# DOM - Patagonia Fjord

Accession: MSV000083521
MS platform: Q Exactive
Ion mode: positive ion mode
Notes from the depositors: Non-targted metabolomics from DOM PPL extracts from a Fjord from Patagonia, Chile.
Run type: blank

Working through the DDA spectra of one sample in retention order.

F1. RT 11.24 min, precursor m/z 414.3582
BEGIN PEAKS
75.0443 = 145 "C3H7O2+"
81.0701 = 87 "C6H9+"
83.0857 = 93 "C6H11+"
95.0856 = 207 "C7H11+"
97.1014 = 95 "C7H13+"
109.1013 = 165 "C8H13+"
111.0805 = 35
111.1169 = 36
119.0856 = 53 "C9H11+"
121.1012 = 37
133.1013 = 64 "C10H13+"
147.1171 = 45 "C11H15+"
151.1482 = 49 "C11H19+"
175.1482 = 319 "C13H19+"
177.1640 = 42 "C13H21+"
193.1588 = 221 "C13H21O+"
195.1745 = 40 "C13H23O+"
210.1854 = 999 "C13H24NO+"
211.1693 = 103 "C13H23O2+"
212.2008 = 104 "C13H26NO+"
228.1960 = 514 "C13H26NO2+ (C11H22O2 lost)"
285.2059 = 46 "C16H29O4+ (C8H19N lost)"
END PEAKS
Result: Ion formula probably C24H48NO4+.

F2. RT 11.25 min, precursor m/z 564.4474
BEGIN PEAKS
81.0700 = 97 "C6H9+"
83.0493 = 75 "C5H7O+"
85.0649 = 704 "C5H9O+"
85.1014 = 132 "C6H13+"
89.0598 = 999
93.0699 = 158 "C7H9+"
95.0856 = 108 "C7H11+"
97.0649 = 76 "C6H9O+"
107.0855 = 266 "C8H11+"
109.0648 = 156 "C7H9O+"
121.1009 = 146 "C9H13+"
123.0804 = 120 "C8H11O+"
125.0961 = 145 "C8H13O+"
131.0858 = 95 "C10H11+"
133.0859 = 452
139.1118 = 73 "C9H15O+"
149.0962 = 192 "C10H13O+"
167.1066 = 847 "C10H15O2+"
177.1121 = 141
185.1171 = 244 "C10H17O3+"
195.1228 = 291 "C8H19O5+"
363.3107 = 742 "C20H43O5+"
END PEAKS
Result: Ion C30H62NO8+, likely [M+NH4]+ of C30H58O8; structure open.

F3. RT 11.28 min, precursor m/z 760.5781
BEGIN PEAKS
81.0703 = 36
85.0650 = 32
85.1013 = 177 "C6H13+"
87.0442 = 108 "C4H7O2+"
89.0598 = 999 "C4H9O2+"
93.0700 = 68 "C7H9+"
95.0490 = 55 "C6H7O+"
105.0698 = 35
107.0854 = 36
111.0804 = 57 "C7H11O+"
111.1165 = 42 "C8H15+"
117.0913 = 99 "C6H13O2+"
133.0858 = 430 "C6H13O3+"
133.1010 = 55 "C10H13+"
135.1163 = 36
177.1122 = 146 "C8H17O4+"
189.1271 = 32
202.8888 = 36
278.9584 = 33
285.2786 = 63 "C18H37O2+"
406.7579 = 37
447.3477 = 45
END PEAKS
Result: Ion C38H82NO13+, likely [M+NH4]+ of C38H78O13; structure open. Likely class: Organooxygen compounds.
Candidates for C38H78O13 [M+NH4]+, with the chance of each: CCCCCCCCCCCCCCOCCOCCOCCOCCOCCOCCOCCOCCOCCOCCOCCOCCO (0.48); something else (0.52)

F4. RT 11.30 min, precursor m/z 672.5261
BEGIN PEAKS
83.0857 = 43 "C6H11+"
85.1014 = 161 "C6H13+"
87.0442 = 78 "C4H7O2+"
89.0598 = 999 "C4H9O2+"
97.1013 = 47 "C7H13+"
107.0704 = 21
111.1169 = 33
117.0911 = 78 "C6H13O2+"
131.0704 = 32
133.0860 = 500 "C6H13O3+"
177.1124 = 182 "C8H17O4+"
221.1380 = 29
285.2790 = 56 "C18H37O2+"
329.3040 = 30
655.4963 = 41
672.5272 = 21 "C34H74NO11+ (precursor)"
END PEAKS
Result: Ion C34H74NO11+, likely [M+NH4]+ of C34H70O11; structure open. Likely class: Organooxygen compounds.
Candidates for C34H70O11 [M+NH4]+, with the chance of each: CCCCCCCCCCCCCCOCCOCCOCCOCCOCCOCCOCCOCCOCCOCCO (0.50); something else (0.50)

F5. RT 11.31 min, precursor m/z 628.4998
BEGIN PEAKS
83.0858 = 46 "C6H11+"
85.1014 = 176 "C6H13+"
87.0442 = 74 "C4H7O2+"
89.0598 = 999 "C4H9O2+"
97.1013 = 55 "C7H13+"
111.1170 = 35 "C8H15+"
117.0911 = 82 "C6H13O2+"
131.0701 = 20 "C6H11O3+"
133.0860 = 569 "C6H13O3+"
177.1123 = 199 "C8H17O4+"
221.1384 = 34 "C10H21O5+"
241.2528 = 22 "C16H33O+"
283.1750 = 24 "C12H27O7+"
285.2787 = 65 "C18H37O2+"
329.3057 = 31 "C20H41O3+"
415.2531 = 34 "C18H39O10+"
611.4734 = 72 "C32H67O10+ (NH3 lost)"
628.5031 = 34 "C32H70NO10+ (precursor)"
END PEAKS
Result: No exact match. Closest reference: Polidocanol, CCCCCCCCCCCCOCCOCCOCCOCCOCCOCCOCCOCCOCCO ([M+NH4]+ 600.4681), shifted by +28.0313 (+C2H4). Ion C32H70NO10+, neutral C32H66O10. Most simply C2H4 more (chain two carbons longer, or two methyls), position undetermined.

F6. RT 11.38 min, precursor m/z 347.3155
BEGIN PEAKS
83.0857 = 21
85.1013 = 169 "C6H13+"
89.0598 = 999
97.1012 = 24
107.0703 = 58 "C4H11O3+"
133.0859 = 177
151.0965 = 296 "C6H15O4+ (C14H28 lost)"
END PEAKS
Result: Composition C20H43O4+; not identified further. Likely class: Organooxygen compounds.

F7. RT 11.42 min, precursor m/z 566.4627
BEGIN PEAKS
85.1014 = 321 "C6H13+"
87.0441 = 56 "C4H7O2+"
89.0598 = 999
95.0857 = 67 "C7H11+"
97.1012 = 61 "C7H13+"
99.0442 = 92 "C5H7O2+"
109.1013 = 225 "C8H13+"
111.1167 = 62 "C8H15+"
117.0911 = 158 "C6H13O2+"
119.0857 = 62 "C9H11+"
133.0860 = 75
137.0962 = 130 "C9H13O+"
139.1117 = 110 "C9H15O+"
155.1065 = 164 "C9H15O2+"
172.1332 = 163 "C9H18NO2+"
173.1174 = 413 "C9H17O3+"
177.1122 = 114
187.1329 = 181 "C10H19O3+"
257.2475 = 445 "C16H33O2+"
333.2277 = 63
363.3105 = 102 "C20H43O5+"
499.3997 = 154 "C29H55O6+ (CH9NO2 lost)"
END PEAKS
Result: Ion C30H64NO8+, likely [M+NH4]+ of C30H60O8; structure open.

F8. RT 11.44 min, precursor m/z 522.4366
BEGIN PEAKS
83.0857 = 120 "C6H11+"
85.1014 = 999 "C6H13+"
89.0598 = 330
95.0856 = 144 "C7H11+"
97.1013 = 282 "C7H13+"
99.1169 = 165 "C7H15+"
109.1013 = 483 "C8H13+"
111.1169 = 244 "C8H15+"
117.0911 = 185 "C6H13O2+"
119.0856 = 137 "C9H11+"
137.0961 = 313 "C9H13O+"
139.1118 = 208 "C9H15O+"
155.1067 = 440 "C9H15O2+"
169.1952 = 144 "C12H25+"
172.1333 = 409 "C9H18NO2+"
173.1174 = 739 "C9H17O3+"
187.1329 = 311 "C10H19O3+"
199.1329 = 147 "C11H19O3+"
213.2214 = 255 "C14H29O+"
289.2010 = 173
301.2739 = 572 "C18H37O3+"
455.3734 = 169 "C27H51O5+ (CH9NO2 lost)"
END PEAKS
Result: Composition C28H60NO7+; not identified further.

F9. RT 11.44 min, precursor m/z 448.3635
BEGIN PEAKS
97.0649 = 234 "C6H9O+"
99.0442 = 999 "C5H7O2+"
115.0755 = 94 "C6H11O2+"
157.0861 = 218 "C8H13O3+"
END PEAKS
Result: Ion formula probably C24H50NO6+.

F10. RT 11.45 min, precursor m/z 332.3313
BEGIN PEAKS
91.0543 = 381 "C7H7+"
119.0856 = 20 "C9H11+"
240.2687 = 232 "C16H34N+ (C7H8 lost)"
332.3314 = 999 "C23H42N+ (precursor)"
END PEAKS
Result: [M]+ of C23H42N: Benzyl-dimethyl-tetradecylammonium, CCCCCCCCCCCCCC[N+](C)(C)Cc1ccccc1, or an isomer much like it. Likely class: Benzene and substituted derivatives.
Candidates for C23H42N [M]+, with the chance of each: Benzyl-dimethyl-tetradecylammonium, CCCCCCCCCCCCCC[N+](C)(C)Cc1ccccc1 (0.99); something else (0.01)

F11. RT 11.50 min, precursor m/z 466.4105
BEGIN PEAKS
81.0700 = 26
83.0856 = 57 "C6H11+"
85.1013 = 999 "C6H13+"
87.0442 = 69 "C4H7O2+"
89.0598 = 180
95.0855 = 23
97.0647 = 30
97.1015 = 28
99.1166 = 91 "C7H15+"
101.0960 = 61 "C6H13O+"
111.1169 = 26
115.0754 = 34
117.0910 = 328 "C6H13O2+"
133.0861 = 48
141.1638 = 74 "C10H21+"
175.1328 = 51 "C9H19O3+"
177.1119 = 25
199.2054 = 150 "C13H27O+"
239.1490 = 31
257.2477 = 219
447.3458 = 31
449.3849 = 124 "C25H53O6+ (NH3 lost)"
END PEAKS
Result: Ion C25H56NO6+, likely [M+NH4]+ of C25H52O6; structure open. Likely class: Organooxygen compounds.
Candidates for C25H52O6 [M+NH4]+, with the chance of each: CCCCCCCCCCOCC(C)OCC(C)OCC(C)OCC(C)OCC(C)O (in silico) (0.19); CCCCCCCCCCOC(C)COC(C)COC(C)COC(C)COC(C)CO (0.04); something else (0.77)

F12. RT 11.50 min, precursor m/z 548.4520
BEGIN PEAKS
81.0700 = 49 "C6H9+"
89.0598 = 29
93.0699 = 51 "C7H9+"
107.0855 = 481 "C8H11+"
109.1012 = 40
123.1168 = 999 "C9H15+"
133.1011 = 50 "C10H13+"
151.1118 = 161 "C10H15O+"
169.1223 = 284 "C10H17O2+"
363.3105 = 64 "C20H43O5+ (C10H19NO2 lost)"
END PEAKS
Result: Composition C30H62NO7+; not identified further. Another ion of the same compound would help confirm this.

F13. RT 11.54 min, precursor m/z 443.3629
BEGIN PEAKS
95.0856 = 28 "C7H11+"
105.0700 = 21 "C8H9+"
119.0856 = 27 "C9H11+"
121.1011 = 29 "C9H13+"
133.1015 = 22 "C10H13+"
145.1014 = 21 "C11H13+"
147.0811 = 23 "C10H11O+"
147.1169 = 70 "C11H15+"
157.1011 = 39 "C12H13+"
175.1482 = 37 "C13H19+"
177.1637 = 40 "C13H21+"
189.1635 = 23 "C14H21+"
199.1483 = 85 "C15H19+"
210.1852 = 109 "C13H24NO+"
216.1749 = 136 "C15H22N+"
217.1590 = 77 "C15H21O+"
217.1824 = 27
218.1910 = 27 "C15H24N+"
227.2116 = 32 "C13H27N2O+"
234.1853 = 52 "C15H24NO+"
425.3527 = 276 "C28H45N2O+ (H2O lost)"
443.3634 = 999 "C28H47N2O2+ (precursor)"
END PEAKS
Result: Composition C28H47N2O2+; not identified further.

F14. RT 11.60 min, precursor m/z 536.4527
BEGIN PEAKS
81.0701 = 329 "C6H9+"
83.0494 = 279 "C5H7O+"
85.1013 = 999 "C6H13+"
89.0599 = 756
95.0857 = 343 "C7H11+"
97.1012 = 334 "C7H13+"
99.1170 = 200 "C7H15+"
109.1014 = 218 "C8H13+"
111.1171 = 259 "C8H15+"
133.0859 = 212
133.1012 = 254 "C10H13+"
151.0984 = 208 "C9H13NO+•"
151.1114 = 283 "C10H15O+"
165.0917 = 214 "C10H13O2+"
186.1489 = 651 "C10H20NO2+"
187.1328 = 578 "C10H19O3+"
201.1480 = 273 "C11H21O3+"
213.1489 = 228 "C12H21O3+"
213.2213 = 292 "C14H29O+"
301.2739 = 503 "C18H37O3+"
319.2856 = 241 "C18H39O4+"
363.3103 = 259 "C20H43O5+ (C9H19NO2 lost)"
END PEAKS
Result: Composition C29H62NO7+; not identified further. Another ion of the same compound would help confirm this.

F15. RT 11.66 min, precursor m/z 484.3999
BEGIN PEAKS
81.0699 = 56 "C6H9+"
85.1012 = 95 "C6H13+"
88.8962 = 50
89.0597 = 52
95.0856 = 199 "C7H11+"
97.0653 = 56 "C6H9O+"
109.1010 = 136 "C8H13+"
111.1172 = 67 "C8H15+"
113.0598 = 62 "C6H9O2+"
123.0805 = 87 "C8H11O+"
123.1171 = 92 "C9H15+"
133.1020 = 64 "C10H13+"
147.1169 = 55 "C11H15+"
149.0959 = 63 "C10H13O+"
183.1736 = 90 "C12H23O+"
187.9723 = 58
210.1859 = 88 "C13H24NO+"
228.1977 = 66
257.2114 = 806 "C15H29O3+"
309.3208 = 60
313.2740 = 999 "C19H37O3+ (C9H17NO2 lost)"
414.7946 = 58
END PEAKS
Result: Composition C28H54NO5+; not identified further. Likely class: Glycerolipids.

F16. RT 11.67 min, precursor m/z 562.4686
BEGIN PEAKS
81.0701 = 46 "C6H9+"
85.1014 = 34
89.0598 = 157
91.0543 = 78 "C7H7+"
93.0700 = 999 "C7H9+"
95.0492 = 29
105.0700 = 59 "C8H9+"
107.0857 = 82 "C8H11+"
109.1014 = 21
113.0962 = 30
125.0961 = 33
133.1013 = 866 "C10H13+"
151.1119 = 821 "C10H15O+"
177.1120 = 20
195.1228 = 33
363.3109 = 88 "C20H43O5+ (C11H21NO2 lost)"
END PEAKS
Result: Formula only (level 4): C31H60O7, [M+NH4]+.

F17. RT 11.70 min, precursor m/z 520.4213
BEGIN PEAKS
79.0542 = 74 "C6H7+"
85.1015 = 157 "C6H13+"
87.0442 = 115 "C4H7O2+"
89.0599 = 999
91.0544 = 145 "C7H7+"
93.0700 = 976 "C7H9+"
95.0856 = 215 "C7H11+"
97.0650 = 87 "C6H9O+"
97.1014 = 87 "C7H13+"
107.0857 = 193 "C8H11+"
111.0804 = 183 "C7H11O+"
113.0596 = 106 "C6H9O2+"
117.0908 = 83 "C6H13O2+"
123.0811 = 101 "C8H11O+"
125.0964 = 381 "C8H13O+"
133.0861 = 408
141.0913 = 105 "C8H13O2+"
151.0968 = 236 "C6H15O4+"
167.1071 = 106 "C10H15O2+"
185.1174 = 95 "C10H17O3+"
319.2849 = 245 "C18H39O4+"
520.4216 = 844 "C28H58NO7+ (precursor)"
END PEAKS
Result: Ion C28H58NO7+, likely [M+NH4]+ of C28H54O7; structure open.

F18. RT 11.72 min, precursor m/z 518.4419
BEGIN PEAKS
81.0701 = 36
85.1013 = 33
89.0598 = 57
91.0544 = 73 "C7H7+"
93.0700 = 999 "C7H9+"
95.0492 = 26
105.0700 = 51 "C8H9+"
107.0857 = 56 "C8H11+"
125.0963 = 30
133.1013 = 869 "C10H13+"
151.1119 = 854 "C10H15O+"
168.1383 = 24
319.2845 = 54 "C18H39O4+ (C11H21NO2 lost)"
END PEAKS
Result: Ion formula probably C29H60NO6+. Another ion of the same compound would help confirm this.

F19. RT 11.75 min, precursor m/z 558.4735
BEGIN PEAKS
81.0702 = 117 "C6H9+"
85.0650 = 160 "C5H9O+"
85.1013 = 441 "C6H13+"
89.0598 = 999
93.0699 = 116 "C7H9+"
95.0855 = 149 "C7H11+"
97.0651 = 100 "C6H9O+"
97.1015 = 121 "C7H13+"
107.0854 = 100 "C8H11+"
109.1013 = 124 "C8H13+"
113.0597 = 98 "C6H9O2+"
119.0856 = 120 "C9H11+"
121.1013 = 144 "C9H13+"
123.0804 = 133 "C8H11O+"
133.1015 = 117 "C10H13+"
159.1169 = 120 "C12H15+"
179.1068 = 177 "C11H15O2+"
196.1698 = 759 "C12H22NO+"
205.1224 = 121 "C13H17O2+"
223.1334 = 346 "C13H19O3+"
313.2747 = 264 "C19H37O3+"
363.3107 = 126 "C20H43O5+ (C12H21NO lost)"
END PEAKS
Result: Ion formula probably C32H64NO6+.

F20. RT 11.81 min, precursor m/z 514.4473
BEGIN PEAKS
79.0544 = 43 "C6H7+"
81.0702 = 41 "C6H9+"
83.0858 = 35
85.1014 = 339 "C6H13+"
87.0443 = 26
89.0598 = 229
95.0858 = 56 "C7H11+"
97.1013 = 80 "C7H13+"
99.1171 = 43 "C7H15+"
107.0857 = 79 "C8H11+"
109.0650 = 27
111.1170 = 53 "C8H15+"
117.0911 = 79 "C6H13O2+"
119.0858 = 69 "C9H11+"
131.0856 = 57 "C10H11+"
149.0963 = 81 "C10H13O+"
167.1064 = 57 "C10H15O2+"
169.1954 = 32
179.1069 = 35
196.1697 = 999 "C12H22NO+"
214.1800 = 28
313.2735 = 39
END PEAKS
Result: Ion formula probably C30H60NO5+.

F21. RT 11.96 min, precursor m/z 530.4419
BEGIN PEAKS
81.0702 = 210 "C6H9+"
85.1014 = 45 "C6H13+"
91.0543 = 90 "C7H7+"
93.0701 = 890 "C7H9+"
95.0857 = 97 "C7H11+"
105.0701 = 89 "C8H9+"
107.0857 = 201 "C8H11+"
109.1014 = 81 "C8H13+"
113.0961 = 85 "C7H13O+"
119.0859 = 44 "C9H11+"
123.1171 = 104 "C9H15+"
125.0965 = 95 "C8H13O+"
127.1120 = 59 "C8H15O+"
133.1013 = 939 "C10H13+"
151.1120 = 759 "C10H15O+"
159.1174 = 39
183.1014 = 67 "C10H15O3+"
202.0863 = 38
257.2475 = 39
313.2742 = 999 "C19H37O3+"
341.2700 = 148 "C20H37O4+ (C10H23NO2 lost)"
481.3878 = 108 "C29H53O5+ (CH7NO lost)"
END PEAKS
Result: Ion C30H60NO6+, likely [M+NH4]+ of C30H56O6; structure open.

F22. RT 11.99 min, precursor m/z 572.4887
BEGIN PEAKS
81.0701 = 32
83.0858 = 42 "C6H11+"
85.1014 = 255 "C6H13+"
87.0442 = 21
89.0599 = 702
95.0857 = 41 "C7H11+"
97.1012 = 69 "C7H13+"
99.1170 = 33
107.0704 = 21
109.1014 = 24
111.1170 = 36
117.0911 = 36
133.0860 = 51
169.1951 = 21
177.1122 = 76
195.1227 = 42 "C8H19O5+"
210.1854 = 999 "C13H24NO+"
257.2477 = 54 "C16H33O2+"
298.2377 = 31
363.3108 = 105 "C20H43O5+"
END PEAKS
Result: Ion formula probably C33H66NO6+.

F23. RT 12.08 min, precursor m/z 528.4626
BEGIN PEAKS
81.0701 = 24
83.0857 = 34
85.1013 = 217 "C6H13+"
89.0598 = 129
95.0856 = 36
97.1013 = 47 "C7H13+"
99.1169 = 28
111.1169 = 30
117.0911 = 49 "C6H13O2+"
169.1951 = 20
210.1854 = 999 "C13H24NO+"
298.2374 = 20
END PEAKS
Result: Ion formula probably C31H62NO5+.

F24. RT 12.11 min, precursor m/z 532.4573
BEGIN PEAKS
81.0702 = 75 "C6H9+"
83.0860 = 23
85.0650 = 31
89.0598 = 64
91.0542 = 27
93.0699 = 59 "C7H9+"
95.0857 = 34
97.0649 = 51 "C6H9O+"
99.0442 = 206 "C5H7O2+"
107.0856 = 490 "C8H11+"
109.0648 = 29
109.1013 = 39
121.1012 = 26
123.1169 = 999 "C9H15+"
133.1013 = 43 "C10H13+"
137.1324 = 51 "C10H17+"
151.0968 = 42 "C6H15O4+"
151.1119 = 168 "C10H15O+"
157.0864 = 43 "C8H13O3+"
169.1224 = 280 "C10H17O2+"
347.3176 = 34
532.4553 = 30 "C30H62NO6+ (precursor)"
END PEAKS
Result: Formula C30H58O6 ([M+NH4]+), rings plus double bonds: 2. No structure assigned.

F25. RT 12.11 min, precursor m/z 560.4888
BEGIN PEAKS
81.0703 = 24
83.0858 = 28
85.0649 = 39
85.1014 = 172 "C6H13+"
89.0599 = 122
93.0700 = 22
95.0855 = 47 "C7H11+"
97.0650 = 21
97.1011 = 46 "C7H13+"
99.1169 = 25
109.1014 = 33
111.1169 = 30
117.0910 = 47 "C6H13O2+"
123.1171 = 23
153.0914 = 21
167.1068 = 49 "C10H15O2+"
181.1221 = 26
210.1854 = 999 "C13H24NO+"
225.1487 = 31
242.2115 = 113 "C14H28NO2+"
319.2845 = 23
528.4597 = 27
END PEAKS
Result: Ion formula probably C32H66NO6+. Likely class: Fatty Acyls.
